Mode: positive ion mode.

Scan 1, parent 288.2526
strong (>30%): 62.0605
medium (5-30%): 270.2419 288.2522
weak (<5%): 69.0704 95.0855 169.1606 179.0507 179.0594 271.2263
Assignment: Likely formula C16H33NO3 ([M+H]+, ion C16H34NO3+). Confidence 0.97. Elutes at 698 s.
Possible structures for C16H33NO3 [M+H]+ (probability): 0.17 3-hydroxy-N-(2-hydroxyethyl)tetradecanamide, CCCCCCCCCCCC(O)CC(=O)NCCO (in silico); 0.83 not listed

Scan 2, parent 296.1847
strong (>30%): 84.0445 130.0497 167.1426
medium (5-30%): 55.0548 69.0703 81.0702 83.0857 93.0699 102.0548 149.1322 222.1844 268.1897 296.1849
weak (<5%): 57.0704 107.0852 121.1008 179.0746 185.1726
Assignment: Composition C16H26NO4+; not identified further. Confidence 1.00. Elutes at 700 s.

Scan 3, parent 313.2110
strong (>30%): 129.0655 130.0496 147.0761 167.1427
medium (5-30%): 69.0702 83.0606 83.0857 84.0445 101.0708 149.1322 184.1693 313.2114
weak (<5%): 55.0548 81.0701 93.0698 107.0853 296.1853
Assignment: Composition C16H29N2O4+; not identified further. Likely class: Carboxylic acids and derivatives. Confidence 1.00. Elutes at 700 s.

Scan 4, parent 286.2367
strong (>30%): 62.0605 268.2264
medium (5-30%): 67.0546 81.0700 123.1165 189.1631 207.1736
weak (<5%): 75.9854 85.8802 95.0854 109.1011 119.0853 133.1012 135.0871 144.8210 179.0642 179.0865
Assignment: Likely formula C16H31NO3 ([M+H]+, ion C16H32NO3+). Confidence 0.96. Elutes at 699 s.

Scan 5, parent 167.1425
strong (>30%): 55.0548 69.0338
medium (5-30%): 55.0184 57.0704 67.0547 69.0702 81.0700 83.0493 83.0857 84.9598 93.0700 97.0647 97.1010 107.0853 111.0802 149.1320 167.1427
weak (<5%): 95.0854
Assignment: Composition C11H19O+; not identified further. Confidence 0.99. Elutes at 700 s.
Possible structures for C11H18O [M+H]+ (probability): 0.18 undeca-1,3-dien-1-one, CCCCCCCC=CC=C=O; 0.13 undeca-2,10-dien-4-one, C=CCCCCCC(=O)C=CC; 0.69 not listed

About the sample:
Study design: Untargeted comparative metabolomics of C. elegans wild type and hacl-1 alpha-oxidation mutants, including citronellic acid supplementation and cyclopropane-lipid-deficient bacterial diet. These runs are pooled samples used for MS/MS acquisition.
Sample: method: positive ionization, MS/MS, C18 HPLC-HRMS; run type: pooled QC
Dataset: Comparative metabolomics with Metaboseek reveals functions of peroxisomal alpha-oxidation in C. elegans
